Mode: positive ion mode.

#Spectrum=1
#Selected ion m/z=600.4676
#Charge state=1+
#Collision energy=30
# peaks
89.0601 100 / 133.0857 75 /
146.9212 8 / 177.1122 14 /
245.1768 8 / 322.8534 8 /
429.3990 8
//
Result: Polidocanol, CCCCCCCCCCCCOCCOCCOCCOCCOCCOCCOCCOCCOCCO or a close isomer (C30H62O10, [M+NH4]+). (p = 0.96). Retention 13 s.
Possible structures for C30H62O10 [M+NH4]+ (probability): Polidocanol, CCCCCCCCCCCCOCCOCCOCCOCCOCCOCCOCCOCCOCCO: 43%; other: 57%
Peak formulas, by exact mass: 89.0601: C4H9O2+; 133.0857: C6H13O3+; 177.1122: C8H17O4+

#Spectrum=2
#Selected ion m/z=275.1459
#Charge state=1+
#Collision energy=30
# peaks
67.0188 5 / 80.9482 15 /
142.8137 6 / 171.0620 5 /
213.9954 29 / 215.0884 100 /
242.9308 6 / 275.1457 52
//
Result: Composition C11H24NaO6+; not identified further. This ion alone may not settle the call. (p = 0.92). Retention 53 s.
Peak formulas, by exact mass: 67.0188: C4H3O+; 171.0620: C6H12NaO4+; 215.0884: C8H16NaO5+ loss of C3H8O; 275.1457: C11H24NaO6+ precursor

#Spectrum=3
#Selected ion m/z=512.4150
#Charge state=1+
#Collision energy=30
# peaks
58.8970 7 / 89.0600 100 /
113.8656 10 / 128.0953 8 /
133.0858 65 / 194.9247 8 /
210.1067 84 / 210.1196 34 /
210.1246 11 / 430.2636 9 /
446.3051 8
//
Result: C26H58NO8+; most likely C26H54O8 as [M+NH4]+. No structure assigned. (p = 0.91). Retention 44 s.
Possible structures for C26H54O8 [M+NH4]+ (probability): Dodecylheptaglycol, CCCCCCCCCCCCOCCOCCOCCOCCOCCOCCOCCO: 30%; other: 70%
Peak formulas, by exact mass: 89.0600: C4H9O2+; 133.0858: C6H13O3+; 210.1246: C12H18O3+•

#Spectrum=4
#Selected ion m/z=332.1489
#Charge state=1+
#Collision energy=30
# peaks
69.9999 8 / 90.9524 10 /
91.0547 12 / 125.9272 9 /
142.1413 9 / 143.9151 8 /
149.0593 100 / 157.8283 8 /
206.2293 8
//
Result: Composition C18H22NO5+; not identified further. (p = 0.97). Retention 4 s.
Peak formulas, by exact mass: 91.0547: C7H7+; 149.0593: C9H9O2+

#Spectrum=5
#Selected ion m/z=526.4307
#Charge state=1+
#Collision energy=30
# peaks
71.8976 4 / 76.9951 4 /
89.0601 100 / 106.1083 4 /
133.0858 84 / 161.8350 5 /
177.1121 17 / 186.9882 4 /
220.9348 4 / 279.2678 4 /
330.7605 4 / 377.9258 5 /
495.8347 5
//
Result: C27H60NO8+; most likely C27H56O8 as [M+NH4]+. No structure assigned. (p = 0.94). Retention 11 s.
Possible structures for C27H56O8 [M+NH4]+ (probability): CCCCCCCCCCCCCOCCOCCOCCOCCOCCOCCOCCO: 19%; CCCCCCCCCCCC(C)OCCOCCOCCOCCOCCOCCOCCO (in silico): 10%; other: 71%
Peak formulas, by exact mass: 279.2678: C19H35O+

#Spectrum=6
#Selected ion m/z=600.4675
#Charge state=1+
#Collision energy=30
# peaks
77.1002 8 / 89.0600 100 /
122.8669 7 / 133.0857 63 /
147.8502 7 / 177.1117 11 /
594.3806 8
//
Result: Polidocanol, CCCCCCCCCCCCOCCOCCOCCOCCOCCOCCOCCOCCOCCO or a close isomer (C30H62O10, [M+NH4]+). Likely class: Organooxygen compounds. (p = 0.96). Retention 34 s.
Possible structures for C30H62O10 [M+NH4]+ (probability): Polidocanol, CCCCCCCCCCCCOCCOCCOCCOCCOCCOCCOCCOCCOCCO: 43%; other: 57%
Peak formulas, by exact mass: 89.0600: C4H9O2+; 133.0857: C6H13O3+; 177.1117: C8H17O4+

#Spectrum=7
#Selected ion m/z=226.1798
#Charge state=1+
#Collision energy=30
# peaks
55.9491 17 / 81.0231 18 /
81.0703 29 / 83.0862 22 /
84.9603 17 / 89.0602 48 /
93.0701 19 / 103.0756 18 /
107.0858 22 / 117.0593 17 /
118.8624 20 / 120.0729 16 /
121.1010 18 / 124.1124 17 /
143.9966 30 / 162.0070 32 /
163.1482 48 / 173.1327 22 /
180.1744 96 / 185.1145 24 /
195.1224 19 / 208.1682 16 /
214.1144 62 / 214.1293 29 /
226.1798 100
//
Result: Composition C13H24NO2+; not identified further. (p = 0.96). Retention 59 s.
Peak formulas, by exact mass: 81.0703: C6H9+; 83.0862: C6H11+; 93.0701: C7H9+; 103.0756: C5H11O2+; 107.0858: C8H11+; 121.1010: C9H13+; 124.1124: C8H14N+; 163.1482: C12H19+ loss of CH5NO2; 173.1327: C13H17+ loss of 2 H2O + NH3; 180.1744: C12H22N+ loss of CH2O2; 226.1798: C13H24NO2+ precursor

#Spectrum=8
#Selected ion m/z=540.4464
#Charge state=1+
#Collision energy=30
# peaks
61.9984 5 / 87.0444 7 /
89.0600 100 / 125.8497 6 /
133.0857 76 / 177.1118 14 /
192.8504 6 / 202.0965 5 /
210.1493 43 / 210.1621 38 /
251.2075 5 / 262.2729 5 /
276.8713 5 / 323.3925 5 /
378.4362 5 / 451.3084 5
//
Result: Composition C28H62NO8+; not identified further. Likely class: Organooxygen compounds. (p = 0.99). Retention 33 s.
Peak formulas, by exact mass: 87.0444: C4H7O2+; 210.1493: C12H20NO2+

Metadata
Instrument: Thermo Q Exactive HF-X Orbitrap
Preparation in this study: Plasma fractionated by FPLC (Superose 6); lipids extracted with MTBE/methanol/water with SPLASH internal standard; reversed-phase C30 LC-MS, Q Exactive HF-X, polarity switching, 200-1400 m/z.
Method: reversed phase C30, polarity switching
Run type: pooled QC
Run details: sec fraction: QC Pool; chromatography: Reversed phase; Thermo Accucore C30 (150 x 2.1 mm, 2.6 µm); sample source: Plasma VLDL Fraction
Title: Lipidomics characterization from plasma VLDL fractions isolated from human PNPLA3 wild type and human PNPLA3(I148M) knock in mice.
